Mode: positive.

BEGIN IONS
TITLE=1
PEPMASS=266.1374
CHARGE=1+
72.0804 165 C4H10N+
73.0837 56
100.0751 30 C5H10NO+
178.0852 45 C10H12NO2+ loss of C4H8O2
206.1161 42 C12H16NO2+ loss of C2H4O2
216.1006 36 C13H14NO2+ loss of CH6O2
220.0955 53 C12H14NO3+ loss of C2H6O
220.1312 65 C13H18NO2+ loss of CH2O2
230.1157 38 C14H16NO2+ loss of 2 H2O
234.1107 129 C13H16NO3+ loss of CH4O
248.0903 139
248.1270 315 C14H18NO3+ loss of H2O
248.1640 46
266.1378 999 precursor
END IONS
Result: The ion is C14H20NO4+. (p = 1.00). Observed at 3.0 min.

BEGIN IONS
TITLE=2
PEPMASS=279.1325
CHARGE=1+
124.0749 32 C7H10NO+
173.0949 26 C12H13O+
188.1061 30 C12H14NO+ loss of C2H5NO3
216.1006 38 C13H14NO2+ loss of CH5NO2
219.1150 34
233.1273 53 C13H17N2O2+ loss of CH2O2
234.1111 44 C13H16NO3+ loss of CH3NO
243.1122 24 C14H15N2O2+ loss of 2 H2O
247.1064 122 C13H15N2O3+ loss of CH4O
251.1382 29 C13H19N2O3+ loss of CO
261.1226 260 C14H17N2O3+ loss of H2O
261.1580 29
262.1064 65 C14H16NO4+ loss of NH3
279.1331 999 precursor
END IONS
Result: The ion is C14H19N2O4+. (p = 0.95). Observed at 3.1 min.

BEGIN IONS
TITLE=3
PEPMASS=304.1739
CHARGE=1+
98.0595 296
101.0591 538 C5H9O2+
103.0384 515 C4H7O3+
127.0746 781 C7H11O2+
139.1111 442 C9H15O+
153.0537 999 C8H9O3+
165.0902 322 C10H13O2+
167.1056 326 C10H15O2+
169.0850 364 C9H13O3+
185.1162 600 C10H17O3+
198.1112 354 C10H16NO3+
251.0903 324
269.1002 295
269.1364 304 C14H21O5+ loss of H2O + NH3
END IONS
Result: The ion is C14H26NO6+. (p = 1.00). Observed at 3.1 min.

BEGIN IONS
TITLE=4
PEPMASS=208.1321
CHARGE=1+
59.0491 112 C3H7O+
75.0437 23 C3H7O2+
86.0959 87 C5H12N+
94.0646 41 C6H8N+
115.0747 30 C6H11O2+ loss of C6H7N
148.1111 46 C10H14N+ loss of C2H4O2
162.0900 24 C10H12NO+ loss of C2H6O
162.1268 157 C11H16N+ loss of CH2O2
176.0699 27
176.1060 117 C11H14NO+ loss of CH4O
180.1004 21 C10H14NO2+ loss of C2H4
190.0850 64
190.1213 234 C12H16NO+ loss of H2O
208.1317 999 precursor
END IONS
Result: The ion is C12H18NO2+. (p = 1.00). Observed at 3.1 min.

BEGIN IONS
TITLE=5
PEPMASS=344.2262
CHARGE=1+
87.0437 27
89.0592 999 C4H9O2+
133.0853 634 C6H13O3+
177.1112 165 C8H17O4+
221.1366 29
239.1474 28
263.0899 25
281.0996 22
283.1737 27
291.0845 21
309.0954 44
309.1319 26
327.1065 33
327.1995 330 C14H31O8+ loss of NH3
END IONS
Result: heptaethylene glycol, OCCOCCOCCOCCOCCOCCOCCO; C14H30O8, [M+NH4]+. No standard was run. Class: Organooxygen compounds. (p = 0.95). Observed at 3.1 min.
Possible structures for C14H30O8 [M+NH4]+ (probability): heptaethylene glycol, OCCOCCOCCOCCOCCOCCOCCO: 0.95 | none of these: 0.05

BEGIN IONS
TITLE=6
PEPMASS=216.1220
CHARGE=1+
93.0693 153 C7H9+
95.0486 155 C6H7O+
97.0643 143 C6H9O+
121.0641 177 C8H9O+ loss of C2H9NO3
135.0797 319 C9H11O+ loss of CH7NO3
139.0746 352 C8H11O2+ loss of C2H7NO2
141.0538 750 C7H9O3+ loss of C3H9NO
153.0901 321 C9H13O2+ loss of CH5NO2
163.0743 554 C10H11O2+ loss of 2 H2O + NH3
167.0693 340 C9H11O3+ loss of CH7NO
181.0849 596 C10H13O3+ loss of H2O + NH3
184.0958 113 C9H14NO3+ loss of CH4O
199.0954 999 C10H15O4+ loss of NH3
216.1220 154 precursor
END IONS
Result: The ion is C10H18NO4+. (p = 1.00). Observed at 3.2 min.

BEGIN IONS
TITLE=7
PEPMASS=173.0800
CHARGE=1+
67.0539 62 C5H7+
81.0694 472 C6H9+ loss of C2H4O4
85.0643 748 C5H9O+ loss of C3H4O3
91.0537 64 C7H7+ loss of CH6O4
95.0486 63 C6H7O+ loss of C2H6O3
99.0435 37
109.0642 739 C7H9O+ loss of CH2O2 + H2O
113.0590 159 C6H9O2+ loss of C2H4O2
122.0185 48
127.0746 999 C7H11O2+ loss of CH2O2
137.0590 232 C8H9O2+ loss of 2 H2O
145.1004 34
150.0133 111
155.0694 990 C8H11O3+ loss of H2O
END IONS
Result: The ion is C8H13O4+. May be an in-source fragment. (p = 1.00). Observed at 3.2 min.

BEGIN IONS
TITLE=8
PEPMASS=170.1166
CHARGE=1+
96.0438 41 C5H6NO+ loss of C4H10O
109.1006 18 C8H13+ loss of CH3NO2
110.0594 30 C6H8NO+ loss of C3H8O
110.0676 25
111.0434 29 C6H7O2+ loss of C3H9N
112.0749 21 C6H10NO+ loss of C3H6O
124.0749 17 C7H10NO+ loss of C2H6O
124.1114 35 C8H14N+ loss of CH2O2
128.0698 20 C6H10NO2+ loss of C3H6
138.0541 21
152.0689 21
152.1061 395 C9H14NO+ loss of H2O
152.9996 22
170.1166 999 precursor
END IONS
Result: Likely formula C9H15NO2 ([M+H]+, ion C9H16NO2+). (p = 0.87). Observed at 3.2 min.

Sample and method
Listed for the study as a whole: environmental samples, Synechococcus
Acquired on: Q Exactive Plus
Preparation in this study: Solid-phase extraction (PPL) of marine DOM; reversed-phase LC-MS/MS, positive mode, Q Exactive Plus.
Study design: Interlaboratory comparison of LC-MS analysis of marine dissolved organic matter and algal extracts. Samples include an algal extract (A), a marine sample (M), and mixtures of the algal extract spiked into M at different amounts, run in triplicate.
Material: marine dissolved organic matter mixed with algal extract
Method: positive mode MS2, Q Exactive Plus
Dataset: DOM Inter-Laboratory-LCMS-2021-Lab030
Repository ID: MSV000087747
